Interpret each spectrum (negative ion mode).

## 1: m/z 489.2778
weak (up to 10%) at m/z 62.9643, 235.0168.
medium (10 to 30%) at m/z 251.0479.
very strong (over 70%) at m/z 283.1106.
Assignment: Likely formula C28H43O5P ([M-H]-, ion C28H42O5P-). Class: Organic phosphoric acids and derivatives. It comes off at 40 s. Energy setting: 77.
Assigned peaks: 251.0479: C12H12O4P- | 283.1106: C14H20O4P-

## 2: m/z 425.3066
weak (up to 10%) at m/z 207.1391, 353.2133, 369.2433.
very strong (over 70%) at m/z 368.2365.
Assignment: Likely formula C28H42O3 ([M-H]-, ion C28H41O3-). It comes off at 41 s. Energy setting: 77.
Chance of each structure for C28H42O3 [M-H]-: CC(C)(C)c1cc(O)cc(C(C)(C)C)c1Oc1c(C(C)(C)C)cc(O)cc1C(C)(C)C, p=0.11 | CC(C)(C)c1cc(Oc2cc(C(C)(C)C)c(O)c(C(C)(C)C)c2)cc(C(C)(C)C)c1O, p=0.08 | CC(C)(C)c1cc(Oc2cc(C(C)(C)C)c(O)cc2C(C)(C)C)c(C(C)(C)C)cc1O, p=0.04 | 3,5-dibutyl-4-(2,6-dibutyl-4-hydroxyphenoxy)phenol, CCCCc1cc(O)cc(CCCC)c1Oc1c(CCCC)cc(O)cc1CCCC, p=0.04 | other, p=0.73
Assigned peaks: 207.1391: C13H19O2- | 353.2133: C23H29O3- | 368.2365: C24H32O3-•

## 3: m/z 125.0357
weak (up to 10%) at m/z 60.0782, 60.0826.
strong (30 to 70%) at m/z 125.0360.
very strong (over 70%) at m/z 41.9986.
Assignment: The ion is C5H5N2O2-. It comes off at 72 s. Energy setting: 77.
Assigned peaks: 41.9986: CNO- | 125.0360: precursor

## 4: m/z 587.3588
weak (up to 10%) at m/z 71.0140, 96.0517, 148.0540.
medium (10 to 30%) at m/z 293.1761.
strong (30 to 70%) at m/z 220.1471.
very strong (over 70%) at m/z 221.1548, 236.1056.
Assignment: Best ion formula, uncertain: C34H51O8-. It comes off at 89 s. Energy setting: 77.
Chance of each structure for C17H26O4 [2M-H]-: CC(C)(C)C1=CC(O)(CCC(=O)O)C=C(C(C)(C)C)C1=O, p=0.30 | 2-(3,5-ditert-butyl-4-hydroxyphenoxy)propanoic acid, CC(Oc1cc(C(C)(C)C)c(O)c(C(C)(C)C)c1)C(=O)O, p=0.10 | other, p=0.60
Assigned peaks: 71.0140: C3H3O2- | 220.1471: C14H20O2-• | 221.1548: C14H21O2- | 236.1056: C13H16O4-• | 293.1761: C17H25O4-

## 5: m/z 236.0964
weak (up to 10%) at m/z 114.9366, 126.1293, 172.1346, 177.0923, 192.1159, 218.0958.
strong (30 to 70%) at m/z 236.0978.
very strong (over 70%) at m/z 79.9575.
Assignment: Likely formula C9H19NO4S ([M-H]-, ion C9H18NO4S-). It comes off at 96 s. Energy setting: 77.
Chance of each structure for C9H19NO4S [M-H]-: (dibutylamino)-oxomethanesulfonic acid, CCCCN(CCCC)C(=O)S(=O)(=O)O, p=0.11 | other, p=0.89
Assigned peaks: 126.1293: C8H16N- | 172.1346: C9H18NO2- | 236.0978: precursor

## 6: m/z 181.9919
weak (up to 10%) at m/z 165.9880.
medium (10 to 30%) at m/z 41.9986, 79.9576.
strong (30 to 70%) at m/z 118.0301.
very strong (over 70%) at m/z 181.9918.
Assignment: Likely formula C7H5NO3S ([M-H]-, ion C7H4NO3S-). It comes off at 102 s. Energy setting: 77.
Assigned peaks: 41.9986: CNO- | 118.0301: C7H4NO- | 181.9918: precursor

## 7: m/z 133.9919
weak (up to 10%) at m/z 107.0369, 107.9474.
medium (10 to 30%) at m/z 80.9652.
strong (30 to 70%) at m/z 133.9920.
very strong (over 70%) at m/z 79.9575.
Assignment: Likely formula C3H5NO3S ([M-H]-, ion C3H4NO3S-). It comes off at 103 s. Energy setting: 77.
Assigned peaks: 80.9652: HO3S- | 133.9920: precursor

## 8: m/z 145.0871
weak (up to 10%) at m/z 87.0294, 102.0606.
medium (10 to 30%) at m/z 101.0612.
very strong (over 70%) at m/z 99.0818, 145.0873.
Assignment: The ion is C7H13O3-. It comes off at 107 s. Energy setting: 77.
Assigned peaks: 99.0818: C6H11O- | 101.0612: C5H9O2- | 145.0873: precursor

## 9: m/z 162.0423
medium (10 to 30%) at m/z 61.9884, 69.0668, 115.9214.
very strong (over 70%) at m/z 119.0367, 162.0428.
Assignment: The ion is C6H4N5O-. It comes off at 205 s. Energy setting: 77.
Assigned peaks: 119.0367: C5H3N4- | 162.0428: precursor

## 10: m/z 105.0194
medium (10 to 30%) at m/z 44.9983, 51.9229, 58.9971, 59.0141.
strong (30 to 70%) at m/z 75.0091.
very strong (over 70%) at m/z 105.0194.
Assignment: The ion is C3H5O4-. It comes off at 473 s. Energy setting: 77.
Assigned peaks: 44.9983: CHO2- | 59.0141: C2H3O2- | 75.0091: C2H3O3- | 105.0194: precursor

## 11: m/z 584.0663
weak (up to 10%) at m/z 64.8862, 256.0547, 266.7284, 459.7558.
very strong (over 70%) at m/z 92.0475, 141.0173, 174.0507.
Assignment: Formula C19H16FN7O14 ([M-H]-), rings plus double bonds: 15. No structure assigned. It comes off at 541 s. Energy setting: 77.

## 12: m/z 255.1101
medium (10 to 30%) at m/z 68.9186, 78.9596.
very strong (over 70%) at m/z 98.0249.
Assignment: The ion is C10H15N4O4-. It comes off at 745 s. Energy setting: 77.
Assigned peaks: 98.0249: C4H4NO2-

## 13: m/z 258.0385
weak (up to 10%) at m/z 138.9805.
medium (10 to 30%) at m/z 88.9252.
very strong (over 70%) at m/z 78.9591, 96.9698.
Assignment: Likely formula C6H14NO8P ([M-H]-, ion C6H13NO8P-). It comes off at 818 s. Energy setting: 77.
Chance of each structure for C6H14NO8P [M-H]-: Glucosamine 6-phosphate, NC1C(O)OC(COP(=O)(O)O)C(O)C1O, p=0.28 | NC(C=O)C(O)C(O)C(O)COP(=O)(O)O, p=0.10 | NC1OC(COP(=O)(O)O)C(O)C(O)C1O, p=0.05 | other, p=0.57
Assigned peaks: 78.9591: O3P- | 96.9698: H2O4P- | 138.9805: C2H4O5P-

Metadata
Acquired on: Thermo Orbitrap Exploris 240
Run type: pooled QC
Run details: material: Bacterial cells
Dataset: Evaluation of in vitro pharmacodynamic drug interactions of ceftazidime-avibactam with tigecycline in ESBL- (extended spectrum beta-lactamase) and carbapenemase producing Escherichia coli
